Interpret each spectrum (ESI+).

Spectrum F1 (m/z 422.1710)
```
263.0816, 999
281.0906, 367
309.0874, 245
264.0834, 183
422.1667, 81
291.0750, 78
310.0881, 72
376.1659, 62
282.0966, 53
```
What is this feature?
C23H24N3O5+; most likely C23H23N3O5 as [M+H]+. No structure assigned. Estimated probability 0.90. Retention time: 354 s.
Ranked candidates for C23H23N3O5 [M+H]+: CC(C)CC(NC(=O)c1cc2c([nH]c3ccccc32)c(-c2ccc(CO)o2)n1)C(=O)O (in silico) 0.11 | CCC(C)C(NC(=O)c1cc2c([nH]c3ccccc32)c(-c2ccc(CO)o2)n1)C(=O)O (in silico) 0.08 | not listed 0.81

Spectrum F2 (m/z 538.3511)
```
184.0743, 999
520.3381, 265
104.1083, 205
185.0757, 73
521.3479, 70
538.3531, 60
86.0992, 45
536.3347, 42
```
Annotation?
C26H53NO8P+; most likely C26H52NO8P as [M+H]+. No structure assigned. Class: Glycerophospholipids. Estimated probability 0.96. Retention time: 363 s.

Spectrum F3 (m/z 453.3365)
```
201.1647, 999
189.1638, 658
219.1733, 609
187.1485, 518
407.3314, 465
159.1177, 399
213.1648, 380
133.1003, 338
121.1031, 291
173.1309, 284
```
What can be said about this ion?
The ion is C30H45O3+. Estimated probability 1.00. Retention time: 364 s.

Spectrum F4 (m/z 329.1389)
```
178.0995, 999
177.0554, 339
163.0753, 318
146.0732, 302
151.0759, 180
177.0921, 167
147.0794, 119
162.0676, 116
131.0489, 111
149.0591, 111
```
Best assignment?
The ion is C19H21O5+. Estimated probability 0.99. Retention time: 372 s.
Ranked candidates: Kadsurenin M, COc1ccc(C2Oc3c(OC)cc(C=O)cc3C2C)cc1OC as [M+H]+ 0.05 | COc1ccc(C2Oc3cc(C(C)=O)ccc3OC2C)cc1OC as [M+H]+ (in silico) 0.04 | COc1ccc(C(O)C(C)Oc2ccc(C=O)cc2OC)cc1OC as [M+H-H2O]+ (in silico) 0.03 | not listed 0.88

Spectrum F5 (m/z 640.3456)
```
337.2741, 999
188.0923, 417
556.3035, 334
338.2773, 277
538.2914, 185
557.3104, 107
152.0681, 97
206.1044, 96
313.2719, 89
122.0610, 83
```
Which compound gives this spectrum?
C29H55NO12P+; most likely C29H54NO12P as [M+H]+. No structure assigned. Class: Glycerophospholipids. Estimated probability 0.97. Retention time: 397 s.
Ranked candidates for C29H54NO12P [M+H]+: CCCCCC=CCC=CCCCCCCCC(=O)OCC(O)COP(=O)(O)OCCNCC1(O)OCC(O)C(O)C1O 0.44 | CCCCCC=CCC=CCCCCCCCC(=O)OC(CO)COP(=O)(O)OCCNCC1(O)OCC(O)C(O)C1O 0.27 | Hexosyl LPE 18:2, CCCCCC=CCC=CCCCCCCCC(=O)OC(CO)COP(=O)(O)OCCNC1OC(CO)C(O)C(O)C1O 0.06 | not listed 0.23

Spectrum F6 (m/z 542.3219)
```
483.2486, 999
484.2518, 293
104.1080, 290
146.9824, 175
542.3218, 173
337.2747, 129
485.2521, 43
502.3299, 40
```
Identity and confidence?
C26H50NNaO7P+; most likely C26H50NO7P as [M+Na]+. No structure assigned. Estimated probability 0.99. Retention time: 408 s.

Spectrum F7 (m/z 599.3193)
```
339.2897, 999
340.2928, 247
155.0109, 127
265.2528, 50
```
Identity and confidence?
C27H52O12P+; most likely C27H51O12P as [M+H]+. No structure assigned. Estimated probability 0.99. Retention time: 414 s.

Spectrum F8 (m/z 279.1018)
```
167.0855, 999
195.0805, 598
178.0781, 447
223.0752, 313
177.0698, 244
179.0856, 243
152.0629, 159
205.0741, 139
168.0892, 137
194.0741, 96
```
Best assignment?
The ion is C18H15O3+. Estimated probability 1.00. Retention time: 419 s.
Ranked candidates for C18H14O3 [M+H]+: 2-ethoxy-3-phenylnaphthalene-1,4-dione, CCOC1=C(c2ccccc2)C(=O)c2ccccc2C1=O 0.29 | not listed 0.71

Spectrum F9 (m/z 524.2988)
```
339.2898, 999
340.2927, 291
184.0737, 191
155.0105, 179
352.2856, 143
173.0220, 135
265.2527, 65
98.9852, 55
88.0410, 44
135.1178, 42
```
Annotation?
Tentative: LPS 18:1 (C24H46NO9P, [M+H]+). Retention time: 421 s.

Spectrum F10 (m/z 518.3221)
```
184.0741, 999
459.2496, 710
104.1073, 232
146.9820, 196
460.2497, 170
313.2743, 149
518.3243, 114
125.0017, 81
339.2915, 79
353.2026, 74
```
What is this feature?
The ion is C24H50NNaO7P+. Estimated probability 1.00. Retention time: 422 s.

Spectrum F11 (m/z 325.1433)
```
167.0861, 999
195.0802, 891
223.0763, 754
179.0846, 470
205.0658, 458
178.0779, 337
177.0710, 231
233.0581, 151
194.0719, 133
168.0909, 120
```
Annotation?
C20H21O4+; most likely C20H20O4 as [M+H]+. No structure assigned. Estimated probability 0.92. Retention time: 425 s.
Ranked candidates for C20H20O4 [M+H]+: diethyl (E)-2,3-diphenylbut-2-enedioate, CCOC(=O)C(=C(C(=O)OCC)c1ccccc1)c1ccccc1 0.34 | not listed 0.66

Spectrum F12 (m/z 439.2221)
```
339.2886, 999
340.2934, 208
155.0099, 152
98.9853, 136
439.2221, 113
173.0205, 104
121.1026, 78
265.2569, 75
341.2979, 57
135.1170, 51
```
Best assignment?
Not annotated. Retention time: 448 s.

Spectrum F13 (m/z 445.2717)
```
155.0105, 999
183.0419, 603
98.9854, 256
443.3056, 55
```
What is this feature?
The ion is C23H42O6P+. This ion alone may not settle the call. Estimated probability 0.98. Retention time: 450 s.

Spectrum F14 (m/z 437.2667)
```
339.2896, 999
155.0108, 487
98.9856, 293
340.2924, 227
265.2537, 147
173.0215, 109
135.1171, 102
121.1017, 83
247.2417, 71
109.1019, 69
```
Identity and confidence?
C21H41O7P, seen as [M+H]+: LPA 18:1. Retention time: 454 s.

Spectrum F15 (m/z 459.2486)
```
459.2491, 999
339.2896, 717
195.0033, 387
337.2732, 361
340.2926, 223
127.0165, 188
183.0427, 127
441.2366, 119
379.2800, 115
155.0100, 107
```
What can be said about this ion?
C21H41NaO7P+; most likely C21H41O7P as [M+Na]+. No structure assigned. Estimated probability 0.92. Retention time: 454 s.

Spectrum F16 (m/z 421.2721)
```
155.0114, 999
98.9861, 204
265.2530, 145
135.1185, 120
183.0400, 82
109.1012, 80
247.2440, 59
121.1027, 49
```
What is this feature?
The ion is C21H42O6P+. This ion alone may not settle the call. Estimated probability 0.94. Retention time: 475 s.

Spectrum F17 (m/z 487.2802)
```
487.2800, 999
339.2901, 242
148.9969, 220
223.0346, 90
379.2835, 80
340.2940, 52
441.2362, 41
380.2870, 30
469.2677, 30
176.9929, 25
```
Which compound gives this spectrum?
C23H45NaO7P+; most likely C23H45O7P as [M+Na]+. No structure assigned. Estimated probability 0.92. Retention time: 480 s.
Ranked candidates for C23H45O7P [M+Na]+: CCCCCCCCC=CCCCCCCCC(=O)OCC(O)COP(=O)(O)OCC 0.45 | CCCCCCCCC=CCCCCCCCC(=O)OCC(O)COP(=O)(OC)OC 0.25 | not listed 0.30

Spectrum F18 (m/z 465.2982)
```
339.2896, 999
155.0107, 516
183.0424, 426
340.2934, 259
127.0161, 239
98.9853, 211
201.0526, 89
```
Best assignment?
C23H46O7P+; most likely C23H45O7P as [M+H]+. No structure assigned. Class: Glycerophospholipids. Estimated probability 0.97. Retention time: 481 s.
Ranked candidates for C23H45O7P [M+H]+: CCCCCCCCC=CCCCCCCCC(=O)OCC(O)COP(=O)(O)OCC 0.48 | CCCCCCCCC=CCCCCCCCC(=O)OCC(O)COP(=O)(OC)OC 0.19 | not listed 0.33

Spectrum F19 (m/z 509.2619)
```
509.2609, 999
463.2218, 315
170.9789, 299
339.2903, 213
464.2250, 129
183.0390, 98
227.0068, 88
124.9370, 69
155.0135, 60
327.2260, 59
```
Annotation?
Unassigned. Retention time: 483 s.

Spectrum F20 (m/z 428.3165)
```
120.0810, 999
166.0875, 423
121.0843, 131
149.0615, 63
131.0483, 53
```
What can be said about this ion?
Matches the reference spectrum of FA 18:2 amide of phenylalanine: C27H41NO3, ion [M+H]+. The chain is known only by its carbons and double bonds. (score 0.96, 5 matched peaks). Retention time: 514 s.

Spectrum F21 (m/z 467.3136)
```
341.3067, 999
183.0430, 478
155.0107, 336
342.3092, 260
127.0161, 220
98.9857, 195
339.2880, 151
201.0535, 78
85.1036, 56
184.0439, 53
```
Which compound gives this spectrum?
C23H48O7P+; most likely C23H47O7P as [M+H]+. No structure assigned. Class: Glycerophospholipids. Estimated probability 0.92. Retention time: 527 s.
Ranked candidates for C23H47O7P [M+H]+: CCCCCCCCCCCCCCCCCC(=O)OCC(O)COP(=O)(O)OCC (in silico) 0.20 | not listed 0.80

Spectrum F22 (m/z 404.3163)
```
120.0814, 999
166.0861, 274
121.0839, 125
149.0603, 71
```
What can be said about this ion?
Phe-C16:0, C25H41NO3, [M+H]+, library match (level 2). SMILES c1ccccc1CC(NC(=O)CCCCCCCCCCCCCCC)C(=O)O The spectrum does not separate it from FA 16:0 amide of phenylalanine. Retention time: 530 s.

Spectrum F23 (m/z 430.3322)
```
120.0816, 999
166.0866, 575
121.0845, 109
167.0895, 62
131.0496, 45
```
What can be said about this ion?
C27H44NO3+; most likely C27H43NO3 as [M+H]+. No structure assigned. Estimated probability 1.00. Retention time: 537 s.

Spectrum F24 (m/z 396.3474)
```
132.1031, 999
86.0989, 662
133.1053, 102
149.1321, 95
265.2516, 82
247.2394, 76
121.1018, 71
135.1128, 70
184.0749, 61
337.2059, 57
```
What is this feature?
FA 18:1 amide of leucine, C24H45NO3, [M+H]+ (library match). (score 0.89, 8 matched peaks). Retention time: 538 s.

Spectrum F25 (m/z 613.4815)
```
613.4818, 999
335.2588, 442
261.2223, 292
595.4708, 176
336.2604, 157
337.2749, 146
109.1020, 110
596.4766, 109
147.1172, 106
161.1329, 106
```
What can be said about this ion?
C39H65O5+; most likely C39H64O5 as [M+H]+. No structure assigned. Estimated probability 0.93. Retention time: 574 s.

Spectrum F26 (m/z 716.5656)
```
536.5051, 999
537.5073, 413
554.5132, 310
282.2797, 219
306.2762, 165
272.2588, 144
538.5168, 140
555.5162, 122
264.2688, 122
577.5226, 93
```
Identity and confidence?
C40H78NO9+; most likely C40H77NO9 as [M+H]+. No structure assigned. Estimated probability 0.97. Retention time: 606 s.

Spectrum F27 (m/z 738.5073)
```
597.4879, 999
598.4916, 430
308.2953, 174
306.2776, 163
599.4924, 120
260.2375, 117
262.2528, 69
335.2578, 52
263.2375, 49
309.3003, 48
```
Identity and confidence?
Level 3: PE 36:5 | C41H72NO8P | [M+H]+. Retention time: 607 s.

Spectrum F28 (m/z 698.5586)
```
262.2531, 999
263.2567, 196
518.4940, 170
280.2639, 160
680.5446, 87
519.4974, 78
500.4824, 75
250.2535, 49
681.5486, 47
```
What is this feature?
C40H76NO8+; most likely C40H75NO8 as [M+H]+. No structure assigned. Estimated probability 0.99. Retention time: 609 s.

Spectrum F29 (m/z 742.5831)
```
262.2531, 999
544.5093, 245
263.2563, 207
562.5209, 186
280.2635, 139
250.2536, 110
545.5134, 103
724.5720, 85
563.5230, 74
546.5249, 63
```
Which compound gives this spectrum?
C42H80NO9+; most likely C42H79NO9 as [M+H]+. No structure assigned. Class: Sphingolipids. Estimated probability 1.00. Retention time: 628 s.

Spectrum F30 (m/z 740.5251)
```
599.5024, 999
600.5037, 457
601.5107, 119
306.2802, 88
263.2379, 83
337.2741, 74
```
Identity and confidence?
PE 36:4, C41H74NO8P, [M+H]+; phosphatidylethanolamine by its class-specific fragments. Retention time: 658 s.

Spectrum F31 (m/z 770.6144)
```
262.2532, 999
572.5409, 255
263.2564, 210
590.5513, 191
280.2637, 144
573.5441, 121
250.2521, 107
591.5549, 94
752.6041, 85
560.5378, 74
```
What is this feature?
Lipid HexCer 38:2;O3 (C44H83NO9, [M+H]+); chains and positions are not fixed. Estimated probability 0.99. Retention time: 661 s.

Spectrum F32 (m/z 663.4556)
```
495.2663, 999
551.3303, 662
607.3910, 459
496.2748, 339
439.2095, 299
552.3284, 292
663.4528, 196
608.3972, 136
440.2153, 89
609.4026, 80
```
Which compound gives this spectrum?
C42H63O4P, seen as [M+H]+. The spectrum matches Tris(2,4-di-tert-butylphenyl)phosphate, CC(C)(C)c1ccc(OP(=O)(Oc2ccc(C(C)(C)C)cc2C(C)(C)C)Oc2ccc(C(C)(C)C)cc2C(C)(C)C)c(C(C)(C)C)c1 (MSI level 2). Retention time: 709 s.

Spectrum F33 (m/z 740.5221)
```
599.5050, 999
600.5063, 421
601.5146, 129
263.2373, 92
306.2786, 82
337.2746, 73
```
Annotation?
PE 36:4, C41H74NO8P, [M+H]+; phosphatidylethanolamine by its class-specific fragments. Retention time: 787 s.

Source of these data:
Source given for the study: food fermentation metagenome
Acquired on: maXis
Preparation in this study: Standard ethanol extraction; C18 reversed-phase UHPLC, Bruker maXis Impact, positive polarity data-dependent LC-MS/MS.
Food description: chocolate, 72%
Extract: ethanol
Method: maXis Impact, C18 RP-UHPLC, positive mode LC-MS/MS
Material: Chocolate_sweet_or_dark
Dataset: GFOP - Food - Plate4 fermented
